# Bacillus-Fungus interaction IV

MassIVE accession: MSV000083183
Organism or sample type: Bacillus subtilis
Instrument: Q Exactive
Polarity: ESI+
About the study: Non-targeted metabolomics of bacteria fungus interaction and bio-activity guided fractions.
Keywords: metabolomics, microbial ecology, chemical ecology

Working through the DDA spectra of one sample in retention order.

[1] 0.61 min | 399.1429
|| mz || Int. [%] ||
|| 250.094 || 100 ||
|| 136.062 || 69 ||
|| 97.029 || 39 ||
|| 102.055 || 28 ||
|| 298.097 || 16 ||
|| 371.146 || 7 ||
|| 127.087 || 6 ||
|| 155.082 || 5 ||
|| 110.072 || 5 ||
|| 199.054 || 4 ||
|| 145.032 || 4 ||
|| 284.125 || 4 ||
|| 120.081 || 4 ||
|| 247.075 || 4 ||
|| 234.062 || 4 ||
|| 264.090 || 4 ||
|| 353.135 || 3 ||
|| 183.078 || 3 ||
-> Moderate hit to S-adenosyl-L-methionine, Nc1ncnc2c1ncn2C1OC(C[S+](C)CCC(N)C(=O)[O-])C(O)C1O; C15H22N6O5S as [M+H]+. The formula is firmer than the structure.
Peaks:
- 298.097 C11H16N5O3S+
- 250.094 C10H12N5O3+
- 136.062 C5H6N5+
- 102.055 C4H8NO2+
- 97.029 C5H5O2+

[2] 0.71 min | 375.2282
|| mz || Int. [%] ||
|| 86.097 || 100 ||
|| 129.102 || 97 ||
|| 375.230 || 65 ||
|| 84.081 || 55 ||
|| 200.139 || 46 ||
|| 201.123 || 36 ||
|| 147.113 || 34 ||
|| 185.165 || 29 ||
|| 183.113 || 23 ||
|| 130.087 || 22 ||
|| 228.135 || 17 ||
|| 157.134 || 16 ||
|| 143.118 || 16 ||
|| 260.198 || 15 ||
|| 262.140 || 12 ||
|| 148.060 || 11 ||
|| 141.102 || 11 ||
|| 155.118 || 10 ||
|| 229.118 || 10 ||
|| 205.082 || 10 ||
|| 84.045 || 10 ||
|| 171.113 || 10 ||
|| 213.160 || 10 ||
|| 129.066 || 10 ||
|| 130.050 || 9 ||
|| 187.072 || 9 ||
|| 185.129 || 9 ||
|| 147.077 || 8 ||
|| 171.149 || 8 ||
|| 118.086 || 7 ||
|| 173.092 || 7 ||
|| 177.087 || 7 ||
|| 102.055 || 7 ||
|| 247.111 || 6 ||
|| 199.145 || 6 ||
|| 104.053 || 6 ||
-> Level 4: C21H30N2O4 | [M+H]+.
Peaks:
- 375.230 C21H31N2O4+ (precursor)
- 247.111 C18H15O+
- 229.118 C10H17N2O4+
- 213.160 C11H21N2O2+
- 201.123 C9H17N2O3+
- 199.145 C10H19N2O2+
- 187.072 C7H11N2O4+
- 185.165 C10H21N2O+
- 185.129 C9H17N2O2+
- 183.113 C9H15N2O2+
- 177.087 C6H13N2O4+
- 173.092 C7H13N2O3+
- 171.149 C9H19N2O+
- 171.113 C8H15N2O2+
- 157.134 C8H17N2O+
- 155.118 C8H15N2O+
- 148.060 C5H10NO4+
- 147.113 C6H15N2O2+
- 147.077 C5H11N2O3+
- 143.118 C7H15N2O+
- 141.102 C7H13N2O+
- 130.087 C6H12NO2+
- 130.050 C5H8NO3+
- 129.102 C6H13N2O+
- 129.066 C5H9N2O2+
- 118.086 C5H12NO2+
- 102.055 C4H8NO2+
- 86.097 C5H12N+
- 84.081 C5H10N+
- 84.045 C4H6NO+

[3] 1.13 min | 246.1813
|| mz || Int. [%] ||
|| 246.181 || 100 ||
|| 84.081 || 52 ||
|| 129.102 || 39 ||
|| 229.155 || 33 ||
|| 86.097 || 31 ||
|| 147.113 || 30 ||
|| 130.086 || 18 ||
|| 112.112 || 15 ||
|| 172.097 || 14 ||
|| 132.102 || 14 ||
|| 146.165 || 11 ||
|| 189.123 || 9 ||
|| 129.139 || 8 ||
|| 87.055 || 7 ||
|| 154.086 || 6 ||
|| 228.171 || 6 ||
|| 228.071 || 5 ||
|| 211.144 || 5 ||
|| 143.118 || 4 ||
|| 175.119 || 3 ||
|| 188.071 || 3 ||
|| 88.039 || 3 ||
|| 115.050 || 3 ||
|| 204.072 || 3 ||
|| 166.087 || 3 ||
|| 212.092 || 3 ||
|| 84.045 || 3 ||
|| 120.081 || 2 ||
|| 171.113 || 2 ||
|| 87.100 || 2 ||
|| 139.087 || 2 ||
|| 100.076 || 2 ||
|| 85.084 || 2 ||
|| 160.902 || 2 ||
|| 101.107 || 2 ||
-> C11H24N3O3+; most likely C11H23N3O3 as [M+H]+. No structure assigned.
Candidates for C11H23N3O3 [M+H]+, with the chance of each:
- N8-succinylspermidine, NCCCNCCCCNC(=O)CCC(=O)O 26%
- 4-[4-aminobutyl(3-aminopropyl)amino]-4-oxobutanoic acid, NCCCCN(CCCN)C(=O)CCC(=O)O 3%
- none of these 71%
Peaks:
- 246.181 C11H24N3O3+ (precursor)
- 229.155 C11H21N2O3+ (loss of NH3)
- 228.171 C11H22N3O2+ (loss of H2O)
- 211.144 C11H19N2O2+ (loss of H2O + NH3)
- 189.123 C8H17N2O3+ (loss of C3H7N)
- 172.097 C8H14NO3+ (loss of C3H10N2)
- 171.113 C8H15N2O2+ (loss of C3H9NO)
- 154.086 C8H12NO2+ (loss of C3H12N2O)
- 147.113 C6H15N2O2+ (loss of C5H9NO)
- 146.165 C7H20N3+
- 143.118 C7H15N2O+
- 132.102 C6H14NO2+
- 130.086 C6H12NO2+
- 129.139 C7H17N2+
- 129.102 C6H13N2O+
- 120.081 C8H10N+
- 115.050 C4H7N2O2+
- 112.112 C7H14N+
- 88.039 C3H6NO2+
- 87.055 C3H7N2O+
- 86.097 C5H12N+
- 84.081 C5H10N+
- 84.045 C4H6NO+

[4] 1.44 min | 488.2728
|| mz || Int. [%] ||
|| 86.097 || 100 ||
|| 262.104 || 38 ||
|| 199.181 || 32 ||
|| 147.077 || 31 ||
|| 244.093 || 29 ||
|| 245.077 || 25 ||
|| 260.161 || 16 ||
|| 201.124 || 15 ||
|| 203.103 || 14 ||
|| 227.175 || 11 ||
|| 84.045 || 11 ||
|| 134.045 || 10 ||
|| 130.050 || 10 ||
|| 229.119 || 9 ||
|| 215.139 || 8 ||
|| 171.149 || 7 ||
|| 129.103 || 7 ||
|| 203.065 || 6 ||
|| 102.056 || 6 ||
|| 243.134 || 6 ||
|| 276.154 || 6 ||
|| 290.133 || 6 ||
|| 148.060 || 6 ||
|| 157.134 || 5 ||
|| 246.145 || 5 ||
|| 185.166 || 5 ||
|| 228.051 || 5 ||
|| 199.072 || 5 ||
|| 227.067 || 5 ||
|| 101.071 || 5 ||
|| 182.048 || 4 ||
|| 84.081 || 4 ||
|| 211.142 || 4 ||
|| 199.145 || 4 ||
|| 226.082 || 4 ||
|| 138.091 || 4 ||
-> C21H38N5O8+; most likely C21H37N5O8 as [M+H]+. No structure assigned.
Peaks:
- 276.154 C11H22N3O5+
- 262.104 C9H16N3O6+
- 260.161 C11H22N3O4+
- 246.145 C10H20N3O4+
- 245.077 C9H13N2O6+
- 244.093 C9H14N3O5+
- 243.134 C11H19N2O4+
- 229.119 C10H17N2O4+
- 227.175 C12H23N2O2+
- 227.067 C9H11N2O5+
- 215.139 C10H19N2O3+
- 203.103 C8H15N2O4+
- 201.124 C9H17N2O3+
- 199.181 C11H23N2O+
- 199.072 C8H11N2O4+
- 185.166 C10H21N2O+
- 171.149 C9H19N2O+
- 157.134 C8H17N2O+
- 148.060 C5H10NO4+
- 147.077 C5H11N2O3+
- 134.045 C4H8NO4+
- 130.050 C5H8NO3+
- 129.103 C6H13N2O+
- 102.056 C4H8NO2+
- 101.071 C4H9N2O+
- 86.097 C5H12N+
- 84.081 C5H10N+
- 84.045 C4H6NO+

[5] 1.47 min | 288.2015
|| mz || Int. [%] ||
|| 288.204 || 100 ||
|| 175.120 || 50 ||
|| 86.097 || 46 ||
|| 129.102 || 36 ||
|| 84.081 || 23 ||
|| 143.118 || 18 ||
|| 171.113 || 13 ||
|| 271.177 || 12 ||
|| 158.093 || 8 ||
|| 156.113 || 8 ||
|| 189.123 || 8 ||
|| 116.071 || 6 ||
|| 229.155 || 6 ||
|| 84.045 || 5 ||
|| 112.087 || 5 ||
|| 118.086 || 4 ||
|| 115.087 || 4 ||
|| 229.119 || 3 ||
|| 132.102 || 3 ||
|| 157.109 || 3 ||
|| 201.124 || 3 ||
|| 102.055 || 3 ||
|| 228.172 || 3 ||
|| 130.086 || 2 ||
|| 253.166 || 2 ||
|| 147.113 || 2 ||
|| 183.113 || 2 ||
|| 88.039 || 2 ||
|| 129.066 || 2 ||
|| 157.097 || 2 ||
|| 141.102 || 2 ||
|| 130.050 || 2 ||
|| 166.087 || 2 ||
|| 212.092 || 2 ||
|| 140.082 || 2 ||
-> C12H26N5O3+; most likely C12H25N5O3 as [M+H]+. No structure assigned.
Peaks:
- 288.204 C12H26N5O3+ (precursor)
- 271.177 C12H23N4O3+ (loss of NH3)
- 253.166 C12H21N4O2+ (loss of H2O + NH3)
- 229.155 C11H21N2O3+ (loss of CH5N3)
- 228.172 C11H22N3O2+ (loss of CH4N2O)
- 201.124 C9H17N2O3+ (loss of C3H9N3)
- 189.123 C8H17N2O3+ (loss of C4H9N3)
- 183.113 C9H15N2O2+
- 175.120 C6H15N4O2+
- 171.113 C8H15N2O2+
- 158.093 C6H12N3O2+
- 157.109 C6H13N4O+
- 157.097 C7H13N2O2+
- 156.113 C7H14N3O+
- 147.113 C6H15N2O2+
- 143.118 C7H15N2O+
- 141.102 C7H13N2O+
- 132.102 C6H14NO2+
- 130.086 C6H12NO2+
- 129.102 C6H13N2O+
- 129.066 C5H9N2O2+
- 118.086 C5H12NO2+
- 116.071 C5H10NO2+
- 115.087 C5H11N2O+
- 112.087 C5H10N3+
- 102.055 C4H8NO2+
- 88.039 C3H6NO2+
- 86.097 C5H12N+
- 84.081 C5H10N+
- 84.045 C4H6NO+

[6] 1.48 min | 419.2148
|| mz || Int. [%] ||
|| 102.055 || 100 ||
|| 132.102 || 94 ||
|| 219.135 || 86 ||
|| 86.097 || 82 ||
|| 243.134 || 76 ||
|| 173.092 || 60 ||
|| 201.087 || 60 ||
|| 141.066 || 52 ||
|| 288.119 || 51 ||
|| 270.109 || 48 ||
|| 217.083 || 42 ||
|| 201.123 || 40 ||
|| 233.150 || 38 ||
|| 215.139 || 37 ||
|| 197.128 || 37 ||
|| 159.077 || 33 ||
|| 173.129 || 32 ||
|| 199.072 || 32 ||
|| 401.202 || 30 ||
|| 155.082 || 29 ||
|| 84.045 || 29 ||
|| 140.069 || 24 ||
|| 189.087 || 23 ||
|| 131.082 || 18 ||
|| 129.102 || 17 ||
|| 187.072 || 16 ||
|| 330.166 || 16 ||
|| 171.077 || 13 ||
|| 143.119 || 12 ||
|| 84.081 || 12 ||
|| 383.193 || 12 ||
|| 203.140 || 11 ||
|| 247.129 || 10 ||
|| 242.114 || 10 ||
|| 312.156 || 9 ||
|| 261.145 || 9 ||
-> C17H31N4O8+; most likely C17H30N4O8 as [M+H]+. No structure assigned.
Peaks:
- 401.202 C17H29N4O7+ (loss of H2O)
- 383.193 C17H27N4O6+ (loss of 2 H2O)
- 330.166 C14H24N3O6+ (loss of C3H7NO2)
- 312.156 C14H22N3O5+
- 288.119 C11H18N3O6+
- 270.109 C11H16N3O5+
- 261.145 C11H21N2O5+
- 247.129 C10H19N2O5+
- 243.134 C11H19N2O4+
- 242.114 C10H16N3O4+
- 233.150 C10H21N2O4+
- 219.135 C9H19N2O4+
- 217.083 C8H13N2O5+
- 215.139 C10H19N2O3+
- 201.123 C9H17N2O3+
- 201.087 C8H13N2O4+
- 199.072 C8H11N2O4+
- 197.128 C10H17N2O2+
- 189.087 C7H13N2O4+
- 187.072 C7H11N2O4+
- 173.129 C8H17N2O2+
- 173.092 C7H13N2O3+
- 171.077 C7H11N2O3+
- 159.077 C6H11N2O3+
- 155.082 C7H11N2O2+
- 143.119 C7H15N2O+
- 141.066 C6H9N2O2+
- 140.069 C5H8N4O+•
- 132.102 C6H14NO2+
- 131.082 C5H11N2O2+
- 129.102 C6H13N2O+
- 102.055 C4H8NO2+
- 86.097 C5H12N+
- 84.081 C5H10N+
- 84.045 C4H6NO+

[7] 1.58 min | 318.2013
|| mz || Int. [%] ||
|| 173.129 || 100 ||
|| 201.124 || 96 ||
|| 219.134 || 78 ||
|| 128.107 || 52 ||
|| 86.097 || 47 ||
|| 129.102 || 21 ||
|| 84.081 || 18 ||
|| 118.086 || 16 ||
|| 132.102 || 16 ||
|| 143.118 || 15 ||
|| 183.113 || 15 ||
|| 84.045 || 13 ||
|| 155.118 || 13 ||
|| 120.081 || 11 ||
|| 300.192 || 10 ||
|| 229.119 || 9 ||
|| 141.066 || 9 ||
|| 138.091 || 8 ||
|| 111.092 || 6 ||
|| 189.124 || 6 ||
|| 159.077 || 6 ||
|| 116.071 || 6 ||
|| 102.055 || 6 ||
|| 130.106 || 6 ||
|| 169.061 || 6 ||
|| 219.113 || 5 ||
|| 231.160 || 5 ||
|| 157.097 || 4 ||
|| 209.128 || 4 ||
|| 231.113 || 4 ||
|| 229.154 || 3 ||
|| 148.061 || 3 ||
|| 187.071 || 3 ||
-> C14H28N3O5+; most likely C14H27N3O5 as [M+H]+. No structure assigned.
Candidates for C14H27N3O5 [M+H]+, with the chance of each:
- Val-Thr-Val, CC(C)C(N)C(=O)NC(C(=O)NC(C(=O)O)C(C)C)C(C)O 24%
- none of these 76%
Peaks:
- 300.192 C14H26N3O4+ (loss of H2O)
- 231.160 C12H23O4+ (loss of C2H5N3O)
- 229.119 C10H17N2O4+ (loss of C4H11NO)
- 219.134 C9H19N2O4+ (loss of C5H9NO)
- 219.113 C12H15N2O2+ (loss of C2H13NO3)
- 201.124 C9H17N2O3+
- 189.124 C8H17N2O3+
- 183.113 C9H15N2O2+
- 173.129 C8H17N2O2+
- 169.061 C7H9N2O3+
- 159.077 C6H11N2O3+
- 157.097 C7H13N2O2+
- 155.118 C8H15N2O+
- 143.118 C7H15N2O+
- 141.066 C6H9N2O2+
- 138.091 C8H12NO+
- 132.102 C6H14NO2+
- 129.102 C6H13N2O+
- 128.107 C7H14NO+
- 120.081 C8H10N+
- 118.086 C5H12NO2+
- 116.071 C5H10NO2+
- 111.092 C6H11N2+
- 102.055 C4H8NO2+
- 86.097 C5H12N+
- 84.081 C5H10N+
- 84.045 C4H6NO+

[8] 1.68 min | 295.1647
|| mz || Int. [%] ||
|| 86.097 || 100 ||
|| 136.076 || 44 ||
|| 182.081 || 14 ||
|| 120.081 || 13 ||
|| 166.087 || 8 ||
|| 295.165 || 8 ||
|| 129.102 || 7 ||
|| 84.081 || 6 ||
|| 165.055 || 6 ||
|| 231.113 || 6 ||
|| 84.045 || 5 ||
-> C15H22N2O4, [M+H]+: Ile-Tyr or an isomer (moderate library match). CCC(C)C(N)C(=O)NC(Cc1ccc(O)cc1)C(=O)O.
Peaks:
- 295.165 C15H23N2O4+ (precursor)
- 182.081 C9H12NO3+
- 165.055 C9H9O3+
- 136.076 C8H10NO+
- 129.102 C6H13N2O+
- 120.081 C8H10N+
- 86.097 C5H12N+
- 84.081 C5H10N+

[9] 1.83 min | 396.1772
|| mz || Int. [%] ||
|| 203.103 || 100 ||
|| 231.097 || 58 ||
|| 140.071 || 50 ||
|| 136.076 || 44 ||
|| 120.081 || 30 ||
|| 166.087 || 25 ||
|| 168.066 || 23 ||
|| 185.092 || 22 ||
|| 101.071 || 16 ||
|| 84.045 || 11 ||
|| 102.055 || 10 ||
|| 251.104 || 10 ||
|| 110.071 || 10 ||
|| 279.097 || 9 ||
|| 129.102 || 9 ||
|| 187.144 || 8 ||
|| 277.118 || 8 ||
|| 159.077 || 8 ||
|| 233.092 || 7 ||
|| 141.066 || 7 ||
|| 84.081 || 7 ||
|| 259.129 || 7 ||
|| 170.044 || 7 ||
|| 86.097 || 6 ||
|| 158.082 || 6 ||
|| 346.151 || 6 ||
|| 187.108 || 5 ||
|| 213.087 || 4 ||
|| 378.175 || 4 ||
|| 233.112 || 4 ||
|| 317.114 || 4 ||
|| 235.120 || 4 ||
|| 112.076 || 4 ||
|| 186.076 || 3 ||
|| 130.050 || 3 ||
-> C18H26N3O7+; most likely C18H25N3O7 as [M+H]+. No structure assigned.
Peaks:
- 279.097 C13H15N2O5+
- 277.118 C14H17N2O4+
- 259.129 C11H19N2O5+
- 251.104 C12H15N2O4+
- 233.092 C12H13N2O3+
- 231.097 C9H15N2O5+
- 213.087 C9H13N2O4+
- 203.103 C8H15N2O4+
- 187.144 C9H19N2O2+
- 187.108 C8H15N2O3+
- 185.092 C8H13N2O3+
- 170.044 C7H8NO4+
- 168.066 C8H10NO3+
- 166.087 C9H12NO2+
- 159.077 C6H11N2O3+
- 158.082 C7H12NO3+
- 141.066 C6H9N2O2+
- 140.071 C7H10NO2+
- 136.076 C8H10NO+
- 129.102 C6H13N2O+
- 120.081 C8H10N+
- 110.071 C5H8N3+
- 102.055 C4H8NO2+
- 101.071 C4H9N2O+
- 86.097 C5H12N+
- 84.081 C5H10N+
- 84.045 C4H6NO+

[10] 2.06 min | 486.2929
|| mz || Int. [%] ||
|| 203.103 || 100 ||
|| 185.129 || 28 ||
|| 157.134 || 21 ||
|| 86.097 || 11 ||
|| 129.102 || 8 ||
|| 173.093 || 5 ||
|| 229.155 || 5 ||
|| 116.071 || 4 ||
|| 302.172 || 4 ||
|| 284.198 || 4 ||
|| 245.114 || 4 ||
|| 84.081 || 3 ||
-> Ion formula C22H40N5O7+; adduct and structure open. Another ion of the same compound would help confirm this.
Peaks:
- 229.155 C11H21N2O3+
- 203.103 C8H15N2O4+
- 185.129 C9H17N2O2+
- 173.093 C7H13N2O3+
- 157.134 C8H17N2O+
- 129.102 C6H13N2O+
- 116.071 C5H10NO2+
- 86.097 C5H12N+

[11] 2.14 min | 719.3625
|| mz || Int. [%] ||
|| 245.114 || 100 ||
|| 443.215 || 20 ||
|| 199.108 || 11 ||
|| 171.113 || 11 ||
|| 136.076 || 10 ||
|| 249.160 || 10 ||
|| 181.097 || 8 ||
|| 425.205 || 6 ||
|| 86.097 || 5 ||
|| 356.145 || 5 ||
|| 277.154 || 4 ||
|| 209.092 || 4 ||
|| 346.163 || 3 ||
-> C34H51N6O11+; most likely C34H50N6O11 as [M+H]+. No structure assigned. Likely class: Polypeptides.
Peaks:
- 443.215 C19H31N4O8+
- 277.154 C15H21N2O3+
- 249.160 C14H21N2O2+
- 245.114 C10H17N2O5+
- 199.108 C9H15N2O3+
- 181.097 C9H13N2O2+
- 171.113 C8H15N2O2+
- 136.076 C8H10NO+
- 86.097 C5H12N+

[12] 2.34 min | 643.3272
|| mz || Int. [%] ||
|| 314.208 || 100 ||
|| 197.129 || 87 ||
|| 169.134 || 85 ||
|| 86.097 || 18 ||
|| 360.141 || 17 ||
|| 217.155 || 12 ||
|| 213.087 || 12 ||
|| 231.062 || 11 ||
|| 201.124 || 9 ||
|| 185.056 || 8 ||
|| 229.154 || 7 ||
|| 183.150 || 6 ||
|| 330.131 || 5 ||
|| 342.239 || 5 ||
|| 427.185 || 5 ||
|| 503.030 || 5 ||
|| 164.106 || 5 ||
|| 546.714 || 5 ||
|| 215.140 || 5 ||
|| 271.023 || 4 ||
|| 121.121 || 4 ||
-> C28H47N6O11+; most likely C28H46N6O11 as [M+H]+. No structure assigned.
Peaks:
- 360.141 C14H22N3O8+
- 342.239 C17H32N3O4+
- 330.131 C13H20N3O7+
- 314.208 C15H28N3O4+
- 229.154 C11H21N2O3+
- 217.155 C10H21N2O3+
- 215.140 C10H19N2O3+
- 213.087 C9H13N2O4+
- 201.124 C9H17N2O3+
- 197.129 C10H17N2O2+
- 185.056 C7H9N2O4+
- 183.150 C10H19N2O+
- 169.134 C9H17N2O+
- 86.097 C5H12N+

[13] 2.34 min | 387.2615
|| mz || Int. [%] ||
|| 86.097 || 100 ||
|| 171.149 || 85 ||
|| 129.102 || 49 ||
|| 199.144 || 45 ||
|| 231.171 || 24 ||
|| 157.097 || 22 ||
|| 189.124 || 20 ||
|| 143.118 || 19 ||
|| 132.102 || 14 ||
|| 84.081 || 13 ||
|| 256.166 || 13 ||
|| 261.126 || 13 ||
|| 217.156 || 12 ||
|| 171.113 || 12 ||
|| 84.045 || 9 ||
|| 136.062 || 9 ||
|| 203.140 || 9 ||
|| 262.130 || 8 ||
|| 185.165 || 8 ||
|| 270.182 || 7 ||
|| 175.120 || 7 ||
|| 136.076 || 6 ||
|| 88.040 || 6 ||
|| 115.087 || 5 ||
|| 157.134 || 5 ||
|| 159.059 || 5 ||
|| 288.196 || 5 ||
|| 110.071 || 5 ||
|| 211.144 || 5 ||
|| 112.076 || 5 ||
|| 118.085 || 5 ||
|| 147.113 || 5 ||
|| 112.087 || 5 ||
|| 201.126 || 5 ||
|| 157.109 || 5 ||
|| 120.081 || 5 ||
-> C18H35N4O5+; most likely C18H34N4O5 as [M+H]+. No structure assigned. Likely class: Polypeptides.
Peaks:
- 270.182 C13H24N3O3+
- 256.166 C12H22N3O3+
- 231.171 C11H23N2O3+
- 217.156 C10H21N2O3+
- 211.144 C11H19N2O2+
- 203.140 C9H19N2O3+
- 199.144 C10H19N2O2+
- 189.124 C8H17N2O3+
- 185.165 C10H21N2O+
- 175.120 C6H15N4O2+
- 171.149 C9H19N2O+
- 171.113 C8H15N2O2+
- 157.134 C8H17N2O+
- 157.109 C6H13N4O+
- 157.097 C7H13N2O2+
- 147.113 C6H15N2O2+
- 143.118 C7H15N2O+
- 136.076 C8H10NO+
- 132.102 C6H14NO2+
- 129.102 C6H13N2O+
- 120.081 C8H10N+
- 115.087 C5H11N2O+
- 112.087 C5H10N3+
- 112.076 C6H10NO+
- 110.071 C5H8N3+
- 88.040 C3H6NO2+
- 86.097 C5H12N+
- 84.081 C5H10N+
- 84.045 C4H6NO+

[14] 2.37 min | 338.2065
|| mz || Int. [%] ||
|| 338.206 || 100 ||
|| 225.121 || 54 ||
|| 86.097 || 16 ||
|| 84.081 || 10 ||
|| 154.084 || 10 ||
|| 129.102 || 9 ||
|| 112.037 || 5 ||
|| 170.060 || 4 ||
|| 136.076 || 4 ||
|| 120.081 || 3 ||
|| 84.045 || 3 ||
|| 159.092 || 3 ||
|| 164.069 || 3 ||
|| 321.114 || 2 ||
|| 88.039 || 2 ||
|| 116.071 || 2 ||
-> C15H29N3NaO4+; most likely C15H29N3O4 as [M+Na]+. No structure assigned.
Peaks:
- 338.206 C15H29N3NaO4+ (precursor)
- 225.121 C9H18N2NaO3+
- 170.060 C11H8NO+
- 164.069 C7H11NNaO2+
- 159.092 C10H11N2+
- 154.084 C6H13NNaO2+
- 136.076 C8H10NO+
- 129.102 C6H13N2O+
- 120.081 C8H10N+
- 112.037 C3H7NNaO2+
- 86.097 C5H12N+
- 84.081 C5H10N+
- 84.045 C4H6NO+

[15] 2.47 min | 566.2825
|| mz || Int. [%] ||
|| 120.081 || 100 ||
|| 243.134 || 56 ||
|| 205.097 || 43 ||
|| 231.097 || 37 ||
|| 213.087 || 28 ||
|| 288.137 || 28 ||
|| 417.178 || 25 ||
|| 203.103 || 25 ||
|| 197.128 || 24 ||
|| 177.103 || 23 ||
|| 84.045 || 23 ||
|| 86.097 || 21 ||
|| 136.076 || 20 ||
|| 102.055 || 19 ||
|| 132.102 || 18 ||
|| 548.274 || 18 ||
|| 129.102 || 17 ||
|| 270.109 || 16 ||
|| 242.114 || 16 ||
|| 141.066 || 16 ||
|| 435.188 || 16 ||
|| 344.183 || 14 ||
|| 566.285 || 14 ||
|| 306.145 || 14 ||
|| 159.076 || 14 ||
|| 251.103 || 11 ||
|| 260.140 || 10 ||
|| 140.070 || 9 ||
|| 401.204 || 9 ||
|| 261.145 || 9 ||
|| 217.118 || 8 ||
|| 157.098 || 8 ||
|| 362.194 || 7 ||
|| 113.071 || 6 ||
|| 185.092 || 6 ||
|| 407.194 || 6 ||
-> C26H40N5O9+; most likely C26H39N5O9 as [M+H]+. No structure assigned. Likely class: Polypeptides.
Peaks:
- 566.285 C26H40N5O9+ (precursor)
- 548.274 C26H38N5O8+ (loss of H2O)
- 435.188 C20H27N4O7+
- 417.178 C20H25N4O6+
- 407.194 C19H27N4O6+
- 401.204 C17H29N4O7+
- 362.194 C15H28N3O7+
- 344.183 C15H26N3O6+
- 306.145 C15H20N3O4+
- 270.109 C11H16N3O5+
- 261.145 C11H21N2O5+
- 260.140 C14H18N3O2+
- 251.103 C12H15N2O4+
- 243.134 C11H19N2O4+
- 242.114 C10H16N3O4+
- 231.097 C9H15N2O5+
- 217.118 C9H17N2O4+
- 213.087 C9H13N2O4+
- 205.097 C11H13N2O2+
- 203.103 C8H15N2O4+
- 197.128 C10H17N2O2+
- 185.092 C8H13N2O3+
- 177.103 C10H13N2O+
- 159.076 C6H11N2O3+
- 157.098 C7H13N2O2+
- 141.066 C6H9N2O2+
- 140.070 C7H10NO2+
- 136.076 C8H10NO+
- 132.102 C6H14NO2+
- 129.102 C6H13N2O+
- 120.081 C8H10N+
- 113.071 C5H9N2O+
- 102.055 C4H8NO2+
- 86.097 C5H12N+
- 84.045 C4H6NO+

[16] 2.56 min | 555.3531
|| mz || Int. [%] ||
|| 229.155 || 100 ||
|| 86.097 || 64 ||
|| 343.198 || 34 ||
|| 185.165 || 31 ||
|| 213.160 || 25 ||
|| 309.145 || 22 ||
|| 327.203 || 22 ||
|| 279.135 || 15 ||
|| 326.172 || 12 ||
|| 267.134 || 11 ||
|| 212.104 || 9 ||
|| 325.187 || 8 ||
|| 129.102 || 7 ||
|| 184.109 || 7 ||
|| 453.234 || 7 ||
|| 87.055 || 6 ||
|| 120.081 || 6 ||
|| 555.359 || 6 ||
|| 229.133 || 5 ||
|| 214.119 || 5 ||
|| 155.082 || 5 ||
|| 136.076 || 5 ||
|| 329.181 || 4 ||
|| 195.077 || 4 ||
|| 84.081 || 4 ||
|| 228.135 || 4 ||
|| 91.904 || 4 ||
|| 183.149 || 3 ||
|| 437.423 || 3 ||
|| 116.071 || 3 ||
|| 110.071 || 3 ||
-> C26H47N6O7+; most likely C26H46N6O7 as [M+H]+. No structure assigned.
Peaks:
- 453.234 C21H33N4O7+
- 343.198 C15H27N4O5+
- 329.181 C14H25N4O5+
- 327.203 C15H27N4O4+
- 326.172 C15H24N3O5+
- 325.187 C15H25N4O4+
- 309.145 C15H21N2O5+
- 229.155 C11H21N2O3+
- 214.119 C9H16N3O3+
- 213.160 C11H21N2O2+
- 212.104 C9H14N3O3+
- 195.077 C9H11N2O3+
- 185.165 C10H21N2O+
- 184.109 C8H14N3O2+
- 155.082 C7H11N2O2+
- 136.076 C8H10NO+
- 129.102 C6H13N2O+
- 120.081 C8H10N+
- 87.055 C3H7N2O+
- 86.097 C5H12N+
- 84.081 C5H10N+

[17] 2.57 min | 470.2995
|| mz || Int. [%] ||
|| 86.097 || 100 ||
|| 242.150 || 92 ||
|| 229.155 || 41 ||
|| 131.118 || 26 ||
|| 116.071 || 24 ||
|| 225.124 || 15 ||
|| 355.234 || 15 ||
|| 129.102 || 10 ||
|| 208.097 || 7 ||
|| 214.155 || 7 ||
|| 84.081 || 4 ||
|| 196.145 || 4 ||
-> C22H40N5O6+; most likely C22H39N5O6 as [M+H]+. No structure assigned.
Peaks:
- 355.234 C17H31N4O4+
- 242.150 C11H20N3O3+
- 229.155 C11H21N2O3+
- 225.124 C11H17N2O3+
- 214.155 C10H20N3O2+
- 208.097 C11H14NO3+
- 131.118 C6H15N2O+
- 129.102 C6H13N2O+
- 116.071 C5H10NO2+
- 86.097 C5H12N+

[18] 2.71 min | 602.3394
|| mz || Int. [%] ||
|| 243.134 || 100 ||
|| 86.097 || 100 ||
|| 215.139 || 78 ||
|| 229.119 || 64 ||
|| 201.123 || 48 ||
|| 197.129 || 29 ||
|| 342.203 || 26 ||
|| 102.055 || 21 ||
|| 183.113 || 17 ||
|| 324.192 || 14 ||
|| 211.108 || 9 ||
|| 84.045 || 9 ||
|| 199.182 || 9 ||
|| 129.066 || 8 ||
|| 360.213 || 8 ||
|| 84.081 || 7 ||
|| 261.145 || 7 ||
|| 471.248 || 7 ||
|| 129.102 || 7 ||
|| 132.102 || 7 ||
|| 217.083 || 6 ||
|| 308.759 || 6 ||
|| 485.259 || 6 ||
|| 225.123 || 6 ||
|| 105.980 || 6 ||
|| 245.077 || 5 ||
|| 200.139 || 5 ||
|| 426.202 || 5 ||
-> C27H48N5O10+; most likely C27H47N5O10 as [M+H]+. No structure assigned.
Peaks:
- 485.259 C22H37N4O8+
- 360.213 C16H30N3O6+
- 342.203 C16H28N3O5+
- 324.192 C16H26N3O4+
- 261.145 C11H21N2O5+
- 245.077 C9H13N2O6+
- 243.134 C11H19N2O4+
- 229.119 C10H17N2O4+
- 225.123 C11H17N2O3+
- 217.083 C8H13N2O5+
- 215.139 C10H19N2O3+
- 211.108 C10H15N2O3+
- 201.123 C9H17N2O3+
- 200.139 C9H18N3O2+
- 197.129 C10H17N2O2+
- 183.113 C9H15N2O2+
- 132.102 C6H14NO2+
- 129.102 C6H13N2O+
- 129.066 C5H9N2O2+
- 102.055 C4H8NO2+
- 86.097 C5H12N+
- 84.081 C5H10N+
- 84.045 C4H6NO+
